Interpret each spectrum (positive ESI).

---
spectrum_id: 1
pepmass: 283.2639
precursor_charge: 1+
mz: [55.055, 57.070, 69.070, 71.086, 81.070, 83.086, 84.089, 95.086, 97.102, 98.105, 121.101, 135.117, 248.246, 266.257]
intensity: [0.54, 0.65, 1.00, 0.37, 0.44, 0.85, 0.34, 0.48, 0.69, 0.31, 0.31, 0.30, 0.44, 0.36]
ann: ["C4H7+", "C4H9+", "C5H9+", "C5H11+", "C6H9+", "C6H11+", null, "C7H11+", "C7H13+", null, "C9H13+", "C10H15+", null, null]
ID: Ion formula C18H35O2+; adduct and structure open. Retention 7.8 min.

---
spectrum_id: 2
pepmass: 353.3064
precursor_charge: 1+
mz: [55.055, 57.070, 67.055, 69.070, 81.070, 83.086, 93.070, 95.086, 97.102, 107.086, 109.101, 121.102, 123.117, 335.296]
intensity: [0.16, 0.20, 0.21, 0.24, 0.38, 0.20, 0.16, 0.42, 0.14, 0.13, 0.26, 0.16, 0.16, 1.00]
ann: ["C4H7+", "C4H9+", "C5H7+", "C5H9+", "C6H9+", "C6H11+", "C7H9+", "C7H11+", "C7H13+", "C8H11+", "C8H13+", "C9H13+", "C9H15+", "C22H39O2+"]
ID: Ion formula C22H41O3+; adduct and structure open. Retention 7.8 min.

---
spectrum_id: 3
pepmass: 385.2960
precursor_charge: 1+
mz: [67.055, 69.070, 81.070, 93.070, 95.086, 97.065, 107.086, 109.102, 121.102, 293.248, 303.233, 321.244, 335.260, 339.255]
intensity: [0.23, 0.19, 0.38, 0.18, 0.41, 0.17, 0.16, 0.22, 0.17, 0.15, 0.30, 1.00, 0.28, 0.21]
ann: ["C5H7+", "C5H9+", "C6H9+", "C7H9+", "C7H11+", "C6H9O+", "C8H11+", "C8H13+", "C9H13+", "C19H33O2+", "C20H31O2+", "C20H33O3+", "C21H35O3+", "C20H35O4+"]
ID: Ion formula C22H41O5+; adduct and structure open. Retention 7.7 min.

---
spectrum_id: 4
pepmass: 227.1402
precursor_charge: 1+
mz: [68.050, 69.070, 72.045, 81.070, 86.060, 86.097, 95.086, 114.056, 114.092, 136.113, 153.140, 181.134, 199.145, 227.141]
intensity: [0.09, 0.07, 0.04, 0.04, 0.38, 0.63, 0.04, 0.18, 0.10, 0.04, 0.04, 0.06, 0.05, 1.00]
ann: ["C4H6N+", null, null, null, "C4H8NO+", "C5H12N+", null, "C5H8NO2+", "C6H12NO+", "C9H14N+", "C9H17N2+", "C10H17N2O+", "C10H19N2O2+", "C11H19N2O3+ precursor"]
ID: Formula C11H18N2O3, ion [M+H]+. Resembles cyclo(L-Leu-L-4-Hyp) (CC(C)CC1NC(=O)C2CC(O)CN2C1=O) but not peak for peak; possibly an isomer. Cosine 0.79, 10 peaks. Retention 7.6 min.

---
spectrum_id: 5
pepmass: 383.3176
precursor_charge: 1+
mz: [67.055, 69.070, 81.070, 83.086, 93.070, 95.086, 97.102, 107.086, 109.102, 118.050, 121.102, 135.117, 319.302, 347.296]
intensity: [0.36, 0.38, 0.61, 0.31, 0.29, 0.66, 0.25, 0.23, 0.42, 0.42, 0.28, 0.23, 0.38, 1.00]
ann: ["C5H7+", "C5H9+", "C6H9+", "C6H11+", "C7H9+", "C7H11+", "C7H13+", "C8H11+", "C8H13+", null, "C9H13+", "C10H15+", null, "C23H39O2+"]
ID: Ion formula C23H43O4+; adduct and structure open. Retention 7.6 min.
Candidates for C23H44O5 [M+H-H2O]+, with the chance of each: 0.04 12-hydroxytricosanedioic acid, O=C(O)CCCCCCCCCCC(O)CCCCCCCCCCC(=O)O | 0.96 none of these

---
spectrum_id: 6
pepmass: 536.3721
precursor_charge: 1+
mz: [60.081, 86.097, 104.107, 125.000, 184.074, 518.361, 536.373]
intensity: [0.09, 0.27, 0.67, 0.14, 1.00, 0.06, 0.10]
ann: ["C3H10N+", "C5H12N+", "C5H14NO+", "C2H6O4P+", "C5H15NO4P+", "C27H53NO6P+", "C27H55NO7P+ precursor"]
ID: LPC 19:1, C27H54NO7P, [M+H]+; lysophosphatidylcholine by its class-specific fragments. The chain is known only by its carbons and double bonds. Retention 7.8 min.

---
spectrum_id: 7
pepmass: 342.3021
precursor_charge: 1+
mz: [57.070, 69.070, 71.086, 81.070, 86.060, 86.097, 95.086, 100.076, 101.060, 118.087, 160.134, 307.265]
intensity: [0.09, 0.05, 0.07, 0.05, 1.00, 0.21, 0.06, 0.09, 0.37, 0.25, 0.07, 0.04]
ann: ["C4H9+", "C5H9+", "C5H11+", "C6H9+", "C4H8NO+", null, "C7H11+", "C5H10NO+", "C5H9O2+", "C5H12NO2+", null, "C20H35O2+"]
ID: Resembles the [M+H]+ spectrum of GABA-C15:0 (CCCCCCCCCCCCCCC(=O)NCCCC(=O)O, m/z 328.2846); the precursor differs by +CH2. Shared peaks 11, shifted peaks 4. So [M+H]+ of C20H39NO3. Probably one more CH2 (methylated form or homolog); the site is not known. The scaffold is a hypothesis. Retention 7.6 min.

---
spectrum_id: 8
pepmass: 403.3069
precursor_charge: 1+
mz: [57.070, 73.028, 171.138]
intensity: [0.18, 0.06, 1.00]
ann: ["C4H9+", "C3H5O2+", "C10H19O2+"]
ID: Ion formula C22H43O6+; adduct and structure open. Retention 7.8 min.
Candidates for C22H42O6 [M+H]+, with the chance of each: 0.46 Triethylene glycol bis(2-ethylhexanoate), CCCCC(CC)C(=O)OCCOCCOCCOC(=O)C(CC)CCCC | 0.03 CCCCC(CC)C(=O)OC(C)OCCOC(C)OC(=O)C(CC)CCCC | 0.03 Span 40, CCCCCCCCCCCCCCCC(=O)OCC(O)C1OCC(O)C1O | 0.03 CCCC(CCC)C(=O)OCCOCCOCCOC(=O)C(CCC)CCC (in silico) | 0.45 none of these

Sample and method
Species: Ruegeria arenilitoris
Acquired on: Q Exactive Plus
Preparation in this study: Bacterial cultures extracted with ethyl acetate; Q Exactive Plus, electrospray positive mode.
Study design: Extracts of marine coral-associated bacterial isolates grown on different media were profiled by LC-MS/MS for molecular networking. The design is a survey of isolates rather than a controlled comparison.
Sample: method: Q Exactive Plus, positive ESI; extract: ethyl acetate; material: bacterial culture extract from marine coral isolate
Data set: 18 Bacterial Strains 03092020
